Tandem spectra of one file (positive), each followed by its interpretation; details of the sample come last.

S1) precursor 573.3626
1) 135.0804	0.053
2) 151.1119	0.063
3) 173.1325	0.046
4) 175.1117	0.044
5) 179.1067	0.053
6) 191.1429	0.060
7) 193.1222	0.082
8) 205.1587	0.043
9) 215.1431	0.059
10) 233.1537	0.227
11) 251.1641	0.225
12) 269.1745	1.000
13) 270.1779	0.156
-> Ion formula C30H53O10+; adduct and structure open. (p = 0.95). Retention time: 2.0 min.
Fragment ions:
- 269.1745 C15H25O4+
- 251.1641 C15H23O3+
- 233.1537 C15H21O2+
- 215.1431 C15H19O+
- 205.1587 C14H21O+
- 193.1222 C12H17O2+
- 191.1429 C13H19O+
- 179.1067 C11H15O2+
- 175.1117 C12H15O+
- 173.1325 C13H17+
- 151.1119 C10H15O+
- 135.0804 C9H11O+

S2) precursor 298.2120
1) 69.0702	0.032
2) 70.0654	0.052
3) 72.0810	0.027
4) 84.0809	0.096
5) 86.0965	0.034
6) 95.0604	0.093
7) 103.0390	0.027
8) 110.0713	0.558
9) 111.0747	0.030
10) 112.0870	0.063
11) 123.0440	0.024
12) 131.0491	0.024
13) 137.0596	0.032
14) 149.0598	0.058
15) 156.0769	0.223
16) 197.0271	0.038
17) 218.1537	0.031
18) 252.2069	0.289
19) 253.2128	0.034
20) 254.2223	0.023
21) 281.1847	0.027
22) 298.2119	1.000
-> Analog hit: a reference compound | CCCCCCCCC(=O)NC(Cc1c[nH]cn1)C(=O)O | [M+H]+ | delta +2.0157 | +H2. So [M+H]+ of C15H27N3O3. The formula is firmer than the structure. Retention time: 2.1 min.
Fragment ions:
- 298.2119 C15H28N3O3+ (precursor)
- 254.2223 C14H28N3O+ loss of CO2
- 252.2069 C14H26N3O+ loss of CH2O2
- 156.0769 C6H10N3O2+ loss of C9H18O
- 112.0870 C5H10N3+ loss of C10H18O3
- 110.0713 C5H8N3+ loss of C10H20O3
- 95.0604 C5H7N2+
- 86.0965 C5H12N+
- 84.0809 C5H10N+
- 72.0810 C4H10N+
- 70.0654 C4H8N+

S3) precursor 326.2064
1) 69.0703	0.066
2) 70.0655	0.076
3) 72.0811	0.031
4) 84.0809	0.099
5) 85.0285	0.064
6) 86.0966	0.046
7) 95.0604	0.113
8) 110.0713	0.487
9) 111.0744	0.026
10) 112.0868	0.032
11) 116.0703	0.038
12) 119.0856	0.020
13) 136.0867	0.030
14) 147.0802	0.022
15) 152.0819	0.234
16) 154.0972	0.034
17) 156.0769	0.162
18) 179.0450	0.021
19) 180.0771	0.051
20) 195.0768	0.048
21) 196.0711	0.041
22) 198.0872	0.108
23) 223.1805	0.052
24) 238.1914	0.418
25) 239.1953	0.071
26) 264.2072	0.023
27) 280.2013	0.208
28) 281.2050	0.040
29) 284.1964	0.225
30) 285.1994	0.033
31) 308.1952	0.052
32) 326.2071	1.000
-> C16H28N3O4+; most likely C16H27N3O4 as [M+H]+. No structure assigned. Class: Carboxylic acids and derivatives. (p = 0.98). Retention time: 2.1 min.
Fragment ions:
- 326.2071 C16H28N3O4+ (precursor)
- 308.1952 C16H26N3O3+ loss of H2O
- 284.1964 C14H26N3O3+ loss of C2H2O
- 280.2013 C15H26N3O2+ loss of CH2O2
- 264.2072 C15H26N3O+ loss of CH2O3
- 238.1914 C13H24N3O+ loss of C3H4O3
- 223.1805 C13H23N2O+ loss of C3H5NO3
- 198.0872 C8H12N3O3+ loss of C8H16O
- 196.0711 C8H10N3O3+ loss of C8H18O
- 195.0768 C9H11N2O3+ loss of C7H17NO
- 180.0771 C8H10N3O2+ loss of C8H18O2
- 179.0450 C8H7N2O3+ loss of C8H21NO
- 156.0769 C6H10N3O2+ loss of C10H18O2
- 154.0972 C7H12N3O+ loss of C9H16O3
- 152.0819 C7H10N3O+ loss of C9H18O3
- 147.0802 C10H11O+ loss of C6H17N3O3
- 136.0867 C7H10N3+ loss of C9H18O4
- 119.0856 C9H11+
- 116.0703 C5H10NO2+
- 112.0868 C5H10N3+
- 110.0713 C5H8N3+
- 95.0604 C5H7N2+
- 86.0966 C5H12N+
- 85.0285 C4H5O2+
- 84.0809 C5H10N+
- 72.0811 C4H10N+
- 70.0655 C4H8N+
- 69.0703 C5H9+

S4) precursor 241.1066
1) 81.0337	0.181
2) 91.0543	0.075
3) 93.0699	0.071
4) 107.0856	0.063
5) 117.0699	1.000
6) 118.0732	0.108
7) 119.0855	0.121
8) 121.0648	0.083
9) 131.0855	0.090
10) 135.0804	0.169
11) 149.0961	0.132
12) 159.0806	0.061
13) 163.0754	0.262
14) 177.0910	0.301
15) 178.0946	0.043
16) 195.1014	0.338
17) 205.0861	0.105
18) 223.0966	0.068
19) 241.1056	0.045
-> C12H17O5+; most likely C12H16O5 as [M+H]+. No structure assigned. (p = 0.95). Retention time: 2.1 min.
Fragment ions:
- 241.1056 C12H17O5+ (precursor)
- 223.0966 C12H15O4+ loss of H2O
- 205.0861 C12H13O3+ loss of 2 H2O
- 195.1014 C11H15O3+ loss of CH2O2
- 177.0910 C11H13O2+ loss of CH2O2 + H2O
- 163.0754 C10H11O2+ loss of C2H6O3
- 159.0806 C11H11O+ loss of CH6O4
- 149.0961 C10H13O+ loss of C2H4O4
- 135.0804 C9H11O+ loss of C3H6O4
- 131.0855 C10H11+ loss of C2H6O5
- 121.0648 C8H9O+ loss of C4H8O4
- 119.0855 C9H11+ loss of C3H6O5
- 117.0699 C9H9+ loss of C3H8O5
- 107.0856 C8H11+ loss of C4H6O5
- 93.0699 C7H9+ loss of C5H8O5
- 91.0543 C7H7+ loss of C5H10O5
- 81.0337 C5H5O+ loss of C7H12O4

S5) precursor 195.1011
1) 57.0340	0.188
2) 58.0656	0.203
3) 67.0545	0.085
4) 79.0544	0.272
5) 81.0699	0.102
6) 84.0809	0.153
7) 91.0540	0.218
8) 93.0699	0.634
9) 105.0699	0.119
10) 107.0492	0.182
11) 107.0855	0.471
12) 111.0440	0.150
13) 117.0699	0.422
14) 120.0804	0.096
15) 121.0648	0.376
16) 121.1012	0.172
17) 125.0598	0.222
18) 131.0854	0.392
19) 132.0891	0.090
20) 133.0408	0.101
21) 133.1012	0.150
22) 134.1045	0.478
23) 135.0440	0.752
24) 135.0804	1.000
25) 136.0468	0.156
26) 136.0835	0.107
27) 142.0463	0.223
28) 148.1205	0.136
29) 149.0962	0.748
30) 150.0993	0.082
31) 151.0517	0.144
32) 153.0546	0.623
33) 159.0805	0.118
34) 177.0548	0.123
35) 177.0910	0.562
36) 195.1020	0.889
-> Precursor ion composition C11H15O3+; no structure assigned. Possibly an in-source product of S4. Retention time: 2.1 min.
Fragment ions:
- 195.1020 C11H15O3+ (precursor)
- 177.0910 C11H13O2+ loss of H2O
- 159.0805 C11H11O+ loss of 2 H2O
- 153.0546 C8H9O3+ loss of C3H6
- 149.0962 C10H13O+ loss of CH2O2
- 135.0804 C9H11O+ loss of C2H4O2
- 135.0440 C8H7O2+ loss of C3H8O
- 131.0854 C10H11+ loss of CH2O2 + H2O
- 125.0598 C7H9O2+ loss of C4H6O
- 121.0648 C8H9O+ loss of C3H6O2
- 117.0699 C9H9+ loss of C2H6O3
- 111.0440 C6H7O2+ loss of C5H8O
- 107.0855 C8H11+ loss of C3H4O3
- 107.0492 C7H7O+ loss of C4H8O2
- 105.0699 C8H9+ loss of C3H6O3
- 93.0699 C7H9+ loss of C4H6O3
- 91.0540 C7H7+ loss of C4H8O3
- 81.0699 C6H9+ loss of C5H6O3
- 79.0544 C6H7+ loss of C5H8O3
- 67.0545 C5H7+ loss of C6H8O3
- 57.0340 C3H5O+ loss of C8H10O2

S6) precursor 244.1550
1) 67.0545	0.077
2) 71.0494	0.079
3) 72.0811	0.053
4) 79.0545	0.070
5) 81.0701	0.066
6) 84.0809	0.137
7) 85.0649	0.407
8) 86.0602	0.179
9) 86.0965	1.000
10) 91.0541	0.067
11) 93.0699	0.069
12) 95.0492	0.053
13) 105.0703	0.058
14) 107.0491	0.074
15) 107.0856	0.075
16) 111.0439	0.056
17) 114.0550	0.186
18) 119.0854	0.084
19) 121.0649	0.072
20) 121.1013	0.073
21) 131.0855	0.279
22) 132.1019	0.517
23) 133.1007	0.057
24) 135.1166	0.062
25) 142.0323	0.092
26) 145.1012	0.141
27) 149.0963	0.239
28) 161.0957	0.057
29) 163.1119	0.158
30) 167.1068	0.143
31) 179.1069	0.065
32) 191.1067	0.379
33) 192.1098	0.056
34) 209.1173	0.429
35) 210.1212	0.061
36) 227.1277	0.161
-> Ion formula C12H22NO4+; adduct and structure open. (p = 0.99). Retention time: 2.1 min.
Fragment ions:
- 227.1277 C12H19O4+ loss of NH3
- 209.1173 C12H17O3+ loss of H2O + NH3
- 191.1067 C12H15O2+ loss of 2 H2O + NH3
- 179.1069 C11H15O2+ loss of CH7NO2
- 167.1068 C10H15O2+ loss of C2H7NO2
- 163.1119 C11H15O+ loss of CH7NO3
- 161.0957 C11H13O+ loss of CH9NO3
- 149.0963 C10H13O+ loss of C2H9NO3
- 145.1012 C11H13+ loss of CH9NO4
- 135.1166 C10H15+ loss of C2H7NO4
- 131.0855 C10H11+ loss of C2H11NO4
- 121.0649 C8H9O+ loss of C4H13NO3
- 119.0854 C9H11+ loss of C3H11NO4
- 111.0439 C6H7O2+ loss of C6H15NO2
- 107.0856 C8H11+ loss of C4H11NO4
- 107.0491 C7H7O+ loss of C5H15NO3
- 105.0703 C8H9+ loss of C4H13NO4
- 95.0492 C6H7O+ loss of C6H15NO3
- 93.0699 C7H9+ loss of C5H13NO4
- 91.0541 C7H7+ loss of C5H15NO4
- 85.0649 C5H9O+ loss of C7H13NO3
- 81.0701 C6H9+ loss of C6H13NO4
- 79.0545 C6H7+ loss of C6H15NO4
- 71.0494 C4H7O+ loss of C8H15NO3
- 67.0545 C5H7+ loss of C7H15NO4

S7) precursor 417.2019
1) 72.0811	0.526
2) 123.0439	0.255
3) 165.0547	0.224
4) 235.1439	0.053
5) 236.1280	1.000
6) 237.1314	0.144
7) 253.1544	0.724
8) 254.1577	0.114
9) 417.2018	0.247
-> C22H29N2O6+; most likely C22H28N2O6 as [M+H]+. No structure assigned. Class: Phenols. (p = 0.98). Retention time: 2.3 min.
Ranked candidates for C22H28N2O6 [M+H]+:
- O=C(CCc1ccc(O)c(O)c1)NCCCCNC(=O)CCc1ccc(O)c(O)c1 (in silico) 0.20
- O=C(CCc1ccc(O)cc1O)NCCCCNC(=O)CCc1ccc(O)cc1O 0.04
- none of these 0.76
Fragment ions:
- 417.2018 C22H29N2O6+ (precursor)
- 253.1544 C13H21N2O3+ loss of C9H8O3
- 236.1280 C13H18NO3+ loss of C9H11NO3
- 235.1439 C13H19N2O2+ loss of C9H10O4
- 165.0547 C9H9O3+
- 123.0439 C7H7O2+
- 72.0811 C4H10N+

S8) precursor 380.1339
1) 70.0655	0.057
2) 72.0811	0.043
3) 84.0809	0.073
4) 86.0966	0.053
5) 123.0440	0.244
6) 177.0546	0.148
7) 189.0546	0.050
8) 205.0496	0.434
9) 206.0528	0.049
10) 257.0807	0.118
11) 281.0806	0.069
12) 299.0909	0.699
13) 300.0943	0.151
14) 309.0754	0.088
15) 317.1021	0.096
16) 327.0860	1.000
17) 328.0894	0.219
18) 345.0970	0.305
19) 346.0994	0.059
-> C18H22NO8+; most likely C18H18O8 as [M+NH4]+. No structure assigned. (p = 0.97). Retention time: 2.3 min.
Ranked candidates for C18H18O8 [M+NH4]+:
- 2,3-bis[(3,4-dihydroxyphenyl)methyl]butanedioic acid, O=C(O)C(Cc1ccc(O)c(O)c1)C(Cc1ccc(O)c(O)c1)C(=O)O 0.24
- 2,2-bis[(3,4-dihydroxyphenyl)methyl]butanedioic acid, O=C(O)CC(Cc1ccc(O)c(O)c1)(Cc1ccc(O)c(O)c1)C(=O)O 0.04
- none of these 0.72
Fragment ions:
- 345.0970 C18H17O7+ loss of H2O + NH3
- 327.0860 C18H15O6+ loss of 2 H2O + NH3
- 317.1021 C17H17O6+ loss of CH5NO2
- 309.0754 C18H13O5+ loss of H9NO3
- 299.0909 C17H15O5+ loss of CH7NO3
- 281.0806 C17H13O4+ loss of CH9NO4
- 257.0807 C15H13O4+ loss of C3H9NO4
- 205.0496 C11H9O4+ loss of C7H13NO4
- 189.0546 C11H9O3+ loss of C7H13NO5
- 177.0546 C10H9O3+
- 123.0440 C7H7O2+

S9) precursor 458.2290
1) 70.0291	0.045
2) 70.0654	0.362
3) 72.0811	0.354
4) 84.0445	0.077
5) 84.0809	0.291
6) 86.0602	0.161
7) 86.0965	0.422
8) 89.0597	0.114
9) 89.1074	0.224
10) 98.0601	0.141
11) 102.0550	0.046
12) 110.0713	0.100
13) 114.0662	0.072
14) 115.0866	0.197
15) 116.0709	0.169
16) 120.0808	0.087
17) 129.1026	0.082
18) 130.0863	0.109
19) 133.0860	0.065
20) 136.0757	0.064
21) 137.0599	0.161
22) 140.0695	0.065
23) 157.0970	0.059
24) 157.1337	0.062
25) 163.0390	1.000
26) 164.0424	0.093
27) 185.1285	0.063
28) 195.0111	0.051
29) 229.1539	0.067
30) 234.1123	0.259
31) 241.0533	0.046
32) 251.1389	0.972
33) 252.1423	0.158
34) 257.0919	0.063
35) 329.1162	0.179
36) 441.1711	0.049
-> Ion formula C24H32N3O6+; adduct and structure open. This ion alone may not settle the call. (p = 0.92). Retention time: 2.3 min.
Fragment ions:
- 329.1162 C22H17O3+ loss of C2H15N3O3
- 257.0919 C14H13N2O3+
- 251.1389 C13H19N2O3+
- 234.1123 C13H16NO3+
- 229.1539 C11H21N2O3+
- 185.1285 C9H17N2O2+
- 163.0390 C9H7O3+
- 157.1337 C8H17N2O+
- 157.0970 C7H13N2O2+
- 140.0695 C7H10NO2+
- 137.0599 C8H9O2+
- 136.0757 C8H10NO+
- 130.0863 C6H12NO2+
- 129.1026 C6H13N2O+
- 120.0808 C8H10N+
- 116.0709 C5H10NO2+
- 115.0866 C5H11N2O+
- 114.0662 C4H8N3O+
- 110.0713 C5H8N3+
- 102.0550 C4H8NO2+
- 98.0601 C5H8NO+
- 89.1074 C4H13N2+
- 86.0965 C5H12N+
- 86.0602 C4H8NO+
- 84.0809 C5H10N+
- 84.0445 C4H6NO+
- 72.0811 C4H10N+
- 70.0654 C4H8N+
- 70.0291 C3H4NO+

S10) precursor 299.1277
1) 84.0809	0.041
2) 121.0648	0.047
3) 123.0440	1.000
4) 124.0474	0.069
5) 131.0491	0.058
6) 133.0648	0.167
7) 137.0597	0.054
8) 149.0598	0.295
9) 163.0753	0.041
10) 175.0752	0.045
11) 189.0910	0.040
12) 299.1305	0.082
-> Ion formula C18H19O4+; adduct and structure open. (p = 1.00). Retention time: 2.4 min.
Ranked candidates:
- 2',4'-Dihydroxy-3,7':4,8'-diepoxylign-7-ene, CC=Cc1ccc2c(c1)OC(c1ccc(O)cc1O)C(C)O2 as [M+H]+ 0.33
- OCC(Cc1ccc(O)c(O)c1)C(CO)Cc1ccc(O)c(O)c1 as [M+H-2H2O]+ 0.07
- none of these 0.60
Fragment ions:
- 299.1305 C18H19O4+ (precursor)
- 189.0910 C12H13O2+ loss of C6H6O2
- 175.0752 C11H11O2+ loss of C7H8O2
- 163.0753 C10H11O2+ loss of C8H8O2
- 149.0598 C9H9O2+ loss of C9H10O2
- 137.0597 C8H9O2+ loss of C10H10O2
- 133.0648 C9H9O+ loss of C9H10O3
- 131.0491 C9H7O+ loss of C9H12O3
- 123.0440 C7H7O2+ loss of C11H12O2
- 121.0648 C8H9O+ loss of C10H10O3

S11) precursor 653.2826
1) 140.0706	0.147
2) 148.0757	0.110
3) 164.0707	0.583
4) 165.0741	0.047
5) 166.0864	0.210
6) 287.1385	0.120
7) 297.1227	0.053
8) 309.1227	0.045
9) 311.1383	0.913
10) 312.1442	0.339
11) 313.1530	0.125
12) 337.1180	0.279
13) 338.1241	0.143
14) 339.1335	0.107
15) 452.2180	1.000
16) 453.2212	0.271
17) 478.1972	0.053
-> No confident match or formula. Retention time: 2.4 min.

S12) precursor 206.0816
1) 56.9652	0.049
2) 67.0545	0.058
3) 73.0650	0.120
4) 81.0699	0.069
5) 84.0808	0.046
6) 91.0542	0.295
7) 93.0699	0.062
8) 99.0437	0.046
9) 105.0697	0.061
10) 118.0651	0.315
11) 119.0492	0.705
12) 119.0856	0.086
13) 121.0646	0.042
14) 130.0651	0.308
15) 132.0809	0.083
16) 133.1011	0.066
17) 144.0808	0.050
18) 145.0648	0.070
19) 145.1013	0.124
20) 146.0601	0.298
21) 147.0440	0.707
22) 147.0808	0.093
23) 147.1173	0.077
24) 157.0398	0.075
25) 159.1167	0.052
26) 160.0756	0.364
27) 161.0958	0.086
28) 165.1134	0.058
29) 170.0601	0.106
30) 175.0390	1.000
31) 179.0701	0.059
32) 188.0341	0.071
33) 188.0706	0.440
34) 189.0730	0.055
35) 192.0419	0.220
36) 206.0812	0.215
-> Ion formula C11H12NO3+; adduct and structure open. (p = 1.00). Retention time: 2.4 min.
Fragment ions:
- 206.0812 C11H12NO3+ (precursor)
- 188.0706 C11H10NO2+ loss of H2O
- 179.0701 C10H11O3+ loss of HCN
- 175.0390 C10H7O3+ loss of CH5N
- 170.0601 C11H8NO+ loss of 2 H2O
- 160.0756 C10H10NO+ loss of CH2O2
- 147.0808 C10H11O+ loss of CHNO2
- 147.0440 C9H7O2+ loss of C2H5NO
- 146.0601 C9H8NO+ loss of C2H4O2
- 145.0648 C10H9O+ loss of CH3NO2
- 144.0808 C10H10N+ loss of CH2O3
- 132.0809 C9H10N+ loss of C2H2O3
- 130.0651 C9H8N+ loss of C2H4O3
- 121.0646 C8H9O+ loss of C3H3NO2
- 119.0856 C9H11+ loss of C2HNO3
- 119.0492 C8H7O+ loss of C3H5NO2
- 118.0651 C8H8N+ loss of C3H4O3
- 105.0697 C8H9+ loss of C3H3NO3
- 99.0437 C5H7O2+ loss of C6H5NO
- 93.0699 C7H9+ loss of C4H3NO3
- 91.0542 C7H7+ loss of C4H5NO3
- 81.0699 C6H9+ loss of C5H3NO3
- 67.0545 C5H7+ loss of C6H5NO3

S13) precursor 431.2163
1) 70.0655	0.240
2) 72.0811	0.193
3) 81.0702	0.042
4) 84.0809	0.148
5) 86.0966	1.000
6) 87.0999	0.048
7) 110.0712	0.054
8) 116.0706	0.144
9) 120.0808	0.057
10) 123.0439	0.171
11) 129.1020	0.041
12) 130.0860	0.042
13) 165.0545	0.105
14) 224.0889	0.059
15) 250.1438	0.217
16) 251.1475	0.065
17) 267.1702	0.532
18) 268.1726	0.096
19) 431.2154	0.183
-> C23H31N2O6+; most likely C23H30N2O6 as [M+H]+. No structure assigned. Class: Phenols. (p = 0.93). Retention time: 2.5 min.
Ranked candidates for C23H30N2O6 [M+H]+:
- O=C(CCc1ccc(O)c(O)c1)NCCCCCNC(=O)CCc1ccc(O)c(O)c1 (in silico) 0.20
- none of these 0.80
Fragment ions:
- 431.2154 C23H31N2O6+ (precursor)
- 267.1702 C14H23N2O3+ loss of C9H8O3
- 250.1438 C14H20NO3+ loss of C9H11NO3
- 165.0545 C9H9O3+
- 130.0860 C6H12NO2+
- 129.1020 C6H13N2O+
- 123.0439 C7H7O2+
- 120.0808 C8H10N+
- 116.0706 C5H10NO2+
- 86.0966 C5H12N+
- 84.0809 C5H10N+
- 81.0702 C6H9+
- 72.0811 C4H10N+
- 70.0655 C4H8N+

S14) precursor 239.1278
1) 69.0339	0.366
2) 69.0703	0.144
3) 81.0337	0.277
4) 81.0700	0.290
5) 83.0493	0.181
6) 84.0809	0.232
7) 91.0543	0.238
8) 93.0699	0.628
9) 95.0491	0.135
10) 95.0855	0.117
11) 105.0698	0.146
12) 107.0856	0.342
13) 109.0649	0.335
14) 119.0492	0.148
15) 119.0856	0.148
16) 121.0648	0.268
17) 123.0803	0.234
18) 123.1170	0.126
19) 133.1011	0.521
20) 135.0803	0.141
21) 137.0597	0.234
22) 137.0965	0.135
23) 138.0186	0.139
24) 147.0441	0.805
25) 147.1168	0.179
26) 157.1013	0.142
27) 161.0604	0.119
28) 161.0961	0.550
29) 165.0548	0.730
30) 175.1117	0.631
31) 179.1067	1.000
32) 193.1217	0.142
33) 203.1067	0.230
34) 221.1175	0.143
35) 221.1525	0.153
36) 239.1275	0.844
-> Formula C13H18O4 ([M+H]+), rings plus double bonds: 5. No structure assigned. Retention time: 2.6 min.
Fragment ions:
- 239.1275 C13H19O4+ (precursor)
- 221.1175 C13H17O3+ loss of H2O
- 203.1067 C13H15O2+ loss of 2 H2O
- 193.1217 C12H17O2+ loss of CH2O2
- 179.1067 C11H15O2+ loss of C2H4O2
- 175.1117 C12H15O+ loss of CH2O2 + H2O
- 165.0548 C9H9O3+ loss of C4H10O
- 161.0961 C11H13O+ loss of C2H6O3
- 161.0604 C10H9O2+ loss of C3H10O2
- 157.1013 C12H13+ loss of CH6O4
- 147.1168 C11H15+ loss of C2H4O4
- 137.0965 C9H13O+ loss of C4H6O3
- 137.0597 C8H9O2+ loss of C5H10O2
- 135.0803 C9H11O+ loss of C4H8O3
- 123.1170 C9H15+ loss of C4H4O4
- 123.0803 C8H11O+ loss of C5H8O3
- 121.0648 C8H9O+ loss of C5H10O3
- 119.0856 C9H11+ loss of C4H8O4
- 119.0492 C8H7O+ loss of C5H12O3
- 109.0649 C7H9O+ loss of C6H10O3
- 107.0856 C8H11+ loss of C5H8O4
- 105.0698 C8H9+ loss of C5H10O4
- 95.0855 C7H11+ loss of C6H8O4
- 95.0491 C6H7O+ loss of C7H12O3
- 93.0699 C7H9+ loss of C6H10O4
- 91.0543 C7H7+ loss of C6H12O4
- 83.0493 C5H7O+ loss of C8H12O3
- 81.0700 C6H9+ loss of C7H10O4
- 81.0337 C5H5O+ loss of C8H14O3
- 69.0703 C5H9+ loss of C8H10O4
- 69.0339 C4H5O+ loss of C9H14O3

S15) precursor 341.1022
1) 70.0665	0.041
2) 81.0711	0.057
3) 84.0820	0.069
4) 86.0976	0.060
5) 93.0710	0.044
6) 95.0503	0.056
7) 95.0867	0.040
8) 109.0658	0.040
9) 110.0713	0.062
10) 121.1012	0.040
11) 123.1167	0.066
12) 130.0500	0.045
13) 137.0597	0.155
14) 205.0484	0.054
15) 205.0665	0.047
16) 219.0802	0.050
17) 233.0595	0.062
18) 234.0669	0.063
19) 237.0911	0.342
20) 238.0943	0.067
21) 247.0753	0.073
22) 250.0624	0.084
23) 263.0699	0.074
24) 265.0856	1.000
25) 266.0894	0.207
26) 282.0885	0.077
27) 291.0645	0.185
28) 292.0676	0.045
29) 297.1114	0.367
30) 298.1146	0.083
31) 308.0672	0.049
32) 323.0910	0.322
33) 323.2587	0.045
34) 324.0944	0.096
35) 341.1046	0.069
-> C19H17O6+; most likely C19H16O6 as [M+H]+. No structure assigned. (p = 0.94). Retention time: 2.6 min.
Fragment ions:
- 341.1046 C19H17O6+ (precursor)
- 323.0910 C19H15O5+ loss of H2O
- 297.1114 C18H17O4+ loss of CO2
- 291.0645 C18H11O4+ loss of CH6O2
- 265.0856 C17H13O3+ loss of C2H4O3
- 263.0699 C17H11O3+ loss of C2H6O3
- 247.0753 C17H11O2+ loss of C2H6O4
- 237.0911 C16H13O2+ loss of C3H4O4
- 233.0595 C16H9O2+ loss of C3H8O4
- 219.0802 C16H11O+ loss of C3H6O5
- 205.0484 C11H9O4+ loss of C8H8O2
- 137.0597 C8H9O2+
- 109.0658 C7H9O+
- 95.0867 C7H11+
- 95.0503 C6H7O+
- 93.0710 C7H9+
- 81.0711 C6H9+

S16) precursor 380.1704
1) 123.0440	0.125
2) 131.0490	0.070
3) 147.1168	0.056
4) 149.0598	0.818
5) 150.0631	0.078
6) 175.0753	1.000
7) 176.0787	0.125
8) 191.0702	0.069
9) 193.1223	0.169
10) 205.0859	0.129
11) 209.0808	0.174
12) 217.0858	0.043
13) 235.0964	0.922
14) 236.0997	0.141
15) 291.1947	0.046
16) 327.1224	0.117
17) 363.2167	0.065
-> C19H26NO7+; most likely C19H22O7 as [M+NH4]+. No structure assigned. (p = 0.94). Retention time: 2.6 min.
Fragment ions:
- 327.1224 C19H19O5+ loss of 2 H2O + NH3
- 235.0964 C13H15O4+ loss of C6H11NO3
- 217.0858 C13H13O3+ loss of C6H13NO4
- 209.0808 C11H13O4+ loss of C8H13NO3
- 205.0859 C12H13O3+ loss of C7H13NO4
- 193.1223 C12H17O2+ loss of C7H9NO5
- 191.0702 C11H11O3+ loss of C8H15NO4
- 175.0753 C11H11O2+
- 149.0598 C9H9O2+
- 147.1168 C11H15+
- 131.0490 C9H7O+
- 123.0440 C7H7O2+

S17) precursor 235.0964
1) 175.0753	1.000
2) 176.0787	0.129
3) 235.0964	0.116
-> Ion formula C13H15O4+; adduct and structure open. (p = 1.00). Retention time: 2.6 min.
Fragment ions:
- 235.0964 C13H15O4+ (precursor)
- 175.0753 C11H11O2+ loss of C2H4O2

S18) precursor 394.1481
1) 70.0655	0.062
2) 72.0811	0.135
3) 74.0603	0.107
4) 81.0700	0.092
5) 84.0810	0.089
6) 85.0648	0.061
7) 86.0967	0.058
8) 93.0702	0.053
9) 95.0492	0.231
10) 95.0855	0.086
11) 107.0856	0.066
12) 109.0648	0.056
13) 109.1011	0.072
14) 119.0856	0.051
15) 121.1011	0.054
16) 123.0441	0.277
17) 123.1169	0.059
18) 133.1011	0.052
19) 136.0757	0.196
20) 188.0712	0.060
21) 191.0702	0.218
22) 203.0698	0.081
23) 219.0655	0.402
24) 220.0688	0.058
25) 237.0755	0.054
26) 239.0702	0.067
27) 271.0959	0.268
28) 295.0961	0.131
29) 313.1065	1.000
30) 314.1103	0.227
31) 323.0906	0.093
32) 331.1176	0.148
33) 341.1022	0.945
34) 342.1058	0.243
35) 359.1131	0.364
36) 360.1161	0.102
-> C19H24NO8+; most likely C19H20O8 as [M+NH4]+. No structure assigned. (p = 0.95). Retention time: 2.7 min.
Fragment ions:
- 359.1131 C19H19O7+ loss of H2O + NH3
- 341.1022 C19H17O6+ loss of 2 H2O + NH3
- 331.1176 C18H19O6+ loss of CH5NO2
- 323.0906 C19H15O5+ loss of H9NO3
- 313.1065 C18H17O5+ loss of CH7NO3
- 295.0961 C18H15O4+ loss of CH9NO4
- 271.0959 C16H15O4+ loss of C3H9NO4
- 237.0755 C12H13O5+ loss of C7H11NO3
- 219.0655 C12H11O4+ loss of C7H13NO4
- 203.0698 C12H11O3+ loss of C7H13NO5
- 191.0702 C11H11O3+
- 188.0712 C11H10NO2+
- 123.1169 C9H15+
- 123.0441 C7H7O2+
- 119.0856 C9H11+
- 109.1011 C8H13+
- 109.0648 C7H9O+
- 107.0856 C8H11+
- 95.0855 C7H11+
- 95.0492 C6H7O+
- 93.0702 C7H9+
- 85.0648 C5H9O+
- 81.0700 C6H9+

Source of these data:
Source: Mus musculus
MS platform: Q Exactive
Study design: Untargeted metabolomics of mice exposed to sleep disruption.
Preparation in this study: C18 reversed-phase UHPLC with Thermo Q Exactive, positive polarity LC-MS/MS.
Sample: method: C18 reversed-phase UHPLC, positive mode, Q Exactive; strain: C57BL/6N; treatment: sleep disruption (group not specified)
Study: ONR MouseStudy
Keywords: Sleep disruption
Accession: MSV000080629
